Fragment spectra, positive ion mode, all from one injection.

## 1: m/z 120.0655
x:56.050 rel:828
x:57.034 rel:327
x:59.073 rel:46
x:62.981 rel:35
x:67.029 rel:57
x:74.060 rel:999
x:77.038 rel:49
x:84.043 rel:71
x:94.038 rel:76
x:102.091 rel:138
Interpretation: Ion C4H10NO3+, likely [M+H]+ of C4H9NO3; structure open. Retention 29.6 min.
Peak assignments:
- 56.050 = C3H6N+ loss of CH2O2 + H2O
- 57.034 = C3H5O+ loss of CH5NO2
- 74.060 = C3H8NO+ loss of CH2O2
Ranked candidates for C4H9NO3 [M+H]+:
- threonine, CC(O)C(N)C(=O)O 0.15
- other 0.85

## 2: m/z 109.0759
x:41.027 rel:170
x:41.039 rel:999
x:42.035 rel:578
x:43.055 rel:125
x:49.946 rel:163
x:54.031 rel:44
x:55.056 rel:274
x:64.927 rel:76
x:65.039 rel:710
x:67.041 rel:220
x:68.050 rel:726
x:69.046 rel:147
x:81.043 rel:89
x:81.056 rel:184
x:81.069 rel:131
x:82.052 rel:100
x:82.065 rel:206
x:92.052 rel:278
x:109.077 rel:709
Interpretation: Ion formula C6H9N2+; adduct and structure open. Retention 32.2 min.
Peak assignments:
- 41.039 = C3H5+ loss of C3H4N2
- 42.035 = C2H4N+ loss of C4H5N
- 43.055 = C3H7+ loss of C3H2N2
- 65.039 = C5H5+ loss of CH4N2
- 68.050 = C4H6N+ loss of C2H3N
- 82.065 = C5H8N+ loss of HCN
- 109.077 = precursor

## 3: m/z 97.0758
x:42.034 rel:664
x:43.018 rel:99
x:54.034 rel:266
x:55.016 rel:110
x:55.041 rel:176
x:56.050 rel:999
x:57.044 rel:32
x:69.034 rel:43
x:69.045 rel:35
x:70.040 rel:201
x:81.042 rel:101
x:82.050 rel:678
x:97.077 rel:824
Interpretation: Ion formula C5H9N2+; adduct and structure open. Retention 32.2 min.
Peak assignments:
- 42.034 = C2H4N+ loss of C3H5N
- 54.034 = C3H4N+ loss of C2H5N
- 56.050 = C3H6N+ loss of C2H3N
- 97.077 = precursor

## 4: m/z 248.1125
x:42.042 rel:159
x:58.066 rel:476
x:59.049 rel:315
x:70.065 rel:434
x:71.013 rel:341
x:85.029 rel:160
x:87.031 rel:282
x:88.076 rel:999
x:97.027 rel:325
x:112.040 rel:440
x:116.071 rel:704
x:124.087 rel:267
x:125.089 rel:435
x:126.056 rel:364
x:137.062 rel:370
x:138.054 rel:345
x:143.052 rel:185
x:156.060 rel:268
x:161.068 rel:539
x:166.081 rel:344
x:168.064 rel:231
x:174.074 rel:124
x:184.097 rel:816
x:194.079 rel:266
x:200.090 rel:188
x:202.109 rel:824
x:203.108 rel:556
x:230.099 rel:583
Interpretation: Ion formula C10H18NO6+; adduct and structure open. Retention 33.0 min.
Peak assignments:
- 58.066 = C3H8N+
- 59.049 = C3H7O+
- 70.065 = C4H8N+
- 71.013 = C3H3O2+
- 85.029 = C4H5O2+
- 88.076 = C4H10NO+
- 97.027 = C5H5O2+
- 112.040 = C5H6NO2+
- 116.071 = C5H10NO2+
- 138.054 = C7H8NO2+
- 184.097 = C9H14NO3+ loss of CH2O2 + H2O

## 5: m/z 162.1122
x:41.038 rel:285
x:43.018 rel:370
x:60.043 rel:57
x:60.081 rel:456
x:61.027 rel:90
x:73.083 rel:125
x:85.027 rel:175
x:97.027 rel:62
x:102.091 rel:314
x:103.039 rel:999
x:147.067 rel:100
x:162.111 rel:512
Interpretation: [M]+ of C7H16NO3. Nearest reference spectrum Carnitine, [N+](C)(C)(C)CC(O)CC(=O)O; the fit is partial, so an isomer is as likely. Retention 31.2 min.
Peak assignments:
- 43.018 = C2H3O+
- 60.081 = C3H10N+
- 85.027 = C4H5O2+ loss of C3H11NO
- 102.091 = C5H12NO+ loss of C2H4O2
- 103.039 = C4H7O3+ loss of C3H9N
- 162.111 = precursor

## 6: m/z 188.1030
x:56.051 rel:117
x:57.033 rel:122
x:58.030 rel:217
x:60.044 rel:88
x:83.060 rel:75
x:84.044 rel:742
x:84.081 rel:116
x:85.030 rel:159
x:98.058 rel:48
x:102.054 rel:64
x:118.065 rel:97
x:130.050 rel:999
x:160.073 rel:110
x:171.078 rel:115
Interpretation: Ion C7H14N3O3+, likely [M+H]+ of C7H13N3O3; structure open. Retention 29.4 min.
Peak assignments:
- 57.033 = C3H5O+
- 60.044 = C2H6NO+
- 83.060 = C4H7N2+
- 84.044 = C4H6NO+
- 84.081 = C5H10N+
- 130.050 = C5H8NO3+ loss of C2H6N2
Ranked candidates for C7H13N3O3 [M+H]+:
- CC(=N)NC(=O)CCC(N)C(=O)O (in silico) 0.16
- 5-amino-2-(1-aminoethylideneamino)-5-oxopentanoic acid, CC(N)=NC(CCC(N)=O)C(=O)O 0.06
- N-acetyl-2-aminopentanediamide, CC(=O)NC(=O)C(N)CCC(N)=O 0.05
- CC(=O)NC(CCC(=N)N)C(=O)O (in silico) 0.04
- other 0.69

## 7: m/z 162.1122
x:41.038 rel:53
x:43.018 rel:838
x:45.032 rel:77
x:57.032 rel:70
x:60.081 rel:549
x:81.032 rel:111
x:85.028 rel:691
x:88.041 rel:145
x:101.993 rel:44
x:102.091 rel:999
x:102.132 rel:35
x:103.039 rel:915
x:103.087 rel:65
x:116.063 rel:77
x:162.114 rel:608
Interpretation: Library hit: Carnitine; C7H15NO3; [M+H]+; C[N+](C)(C)CC(O)CC(=O)[O-]. Retention 29.5 min.
Peak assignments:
- 41.038 = C3H5+
- 43.018 = C2H3O+
- 60.081 = C3H10N+ protonated trimethylamine
- 85.028 = C4H5O2+ acylcarnitine marker
- 102.091 = C5H12NO+ loss of C2H4O2
- 103.039 = C4H7O3+ loss of C3H9N
- 162.114 = precursor

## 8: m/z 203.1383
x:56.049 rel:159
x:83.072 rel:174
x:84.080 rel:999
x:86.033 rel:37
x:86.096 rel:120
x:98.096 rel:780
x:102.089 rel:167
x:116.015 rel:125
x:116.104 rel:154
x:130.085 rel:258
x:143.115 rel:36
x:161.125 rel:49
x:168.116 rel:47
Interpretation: Ion C9H19N2O3+, likely [M+H]+ of C9H18N2O3; structure open. Retention 29.3 min.
Peak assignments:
- 56.049 = C3H6N+
- 84.080 = C5H10N+
- 86.096 = C5H12N+
- 98.096 = C6H12N+
- 130.085 = C6H12NO2+ loss of C3H7NO
Ranked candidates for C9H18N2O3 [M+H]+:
- N2-acetyl,N6-methyllysine, CNCCCCC(NC(C)=O)C(=O)O 0.37
- 2-[acetyl(methyl)amino]-6-aminohexanoic acid, CC(=O)N(C)C(CCCCN)C(=O)O 0.03
- other 0.60

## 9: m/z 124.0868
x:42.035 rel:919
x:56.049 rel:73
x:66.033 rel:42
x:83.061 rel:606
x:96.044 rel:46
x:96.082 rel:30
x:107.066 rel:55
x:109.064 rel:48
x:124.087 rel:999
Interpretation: Level 3: related to the [M+H]+ ion of 2,3,5-Trimethylpyrazine, Cc1cnc(C)c(C)n1, with +N -CH (+0.9952 Da). Formula C6H9N3, [M+H]+. The link is tentative. Retention 30.2 min.
Peak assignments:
- 42.035 = C2H4N+ loss of C4H6N2
- 56.049 = C3H6N+ loss of C3H4N2
- 66.033 = C4H4N+ loss of C2H6N2
- 83.061 = C4H7N2+ loss of C2H3N
- 124.087 = precursor

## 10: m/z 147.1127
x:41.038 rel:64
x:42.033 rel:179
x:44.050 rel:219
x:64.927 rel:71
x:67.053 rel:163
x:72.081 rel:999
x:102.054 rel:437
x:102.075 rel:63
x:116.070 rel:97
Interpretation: Ion formula C6H15N2O2+; adduct and structure open. Retention 30.5 min.
Peak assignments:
- 41.038 = C3H5+
- 42.033 = C2H4N+
- 44.050 = C2H6N+
- 72.081 = C4H10N+ loss of C2H5NO2
- 102.054 = C4H8NO2+ loss of C2H7N
- 116.070 = C5H10NO2+ loss of CH5N

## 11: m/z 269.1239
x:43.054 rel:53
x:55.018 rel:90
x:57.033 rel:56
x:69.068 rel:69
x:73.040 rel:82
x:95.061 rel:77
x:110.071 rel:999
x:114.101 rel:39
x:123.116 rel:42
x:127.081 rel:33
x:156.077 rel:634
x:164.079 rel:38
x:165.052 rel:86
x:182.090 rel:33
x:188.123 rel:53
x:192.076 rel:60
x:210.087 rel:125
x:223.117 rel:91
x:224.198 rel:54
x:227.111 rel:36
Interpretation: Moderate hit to N-Acetyl-L-carnosine, CC(=O)NCCC(=O)NC(Cc1cnc[nH]1)C(=O)O; C11H16N4O4 as [M+H]+. The formula is firmer than the structure. Retention 32.9 min.
Peak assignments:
- 55.018 = C3H3O+
- 95.061 = C5H7N2+
- 110.071 = C5H8N3+
- 156.077 = C6H10N3O2+
- 192.076 = C9H10N3O2+ loss of C2H7NO2
- 210.087 = C9H12N3O3+ loss of C2H5NO

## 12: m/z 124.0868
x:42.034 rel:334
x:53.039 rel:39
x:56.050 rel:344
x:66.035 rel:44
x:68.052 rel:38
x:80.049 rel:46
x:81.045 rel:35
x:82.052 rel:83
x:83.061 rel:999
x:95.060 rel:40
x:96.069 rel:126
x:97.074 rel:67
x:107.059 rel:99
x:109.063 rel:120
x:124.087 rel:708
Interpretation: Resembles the [M+H]+ spectrum of 2,3,5-Trimethylpyrazine (Cc1cnc(C)c(C)n1, m/z 123.0917); the precursor differs by +N -CH. Ion C6H10N3+, neutral C6H9N3. The formula is firmer than the structure. Retention 32.9 min.
Peak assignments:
- 42.034 = C2H4N+ loss of C4H6N2
- 53.039 = C4H5+ loss of C2H5N3
- 56.050 = C3H6N+ loss of C3H4N2
- 80.049 = C5H6N+ loss of CH4N2
- 81.045 = C4H5N2+ loss of C2H5N
- 83.061 = C4H7N2+ loss of C2H3N
- 95.060 = C5H7N2+ loss of CH3N
- 109.063 = C5H7N3+•
- 124.087 = precursor

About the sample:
Organism: Homo sapiens
Instrument: 6545 Q-TOF LC/MS
Dose: 5 uL injection
Title: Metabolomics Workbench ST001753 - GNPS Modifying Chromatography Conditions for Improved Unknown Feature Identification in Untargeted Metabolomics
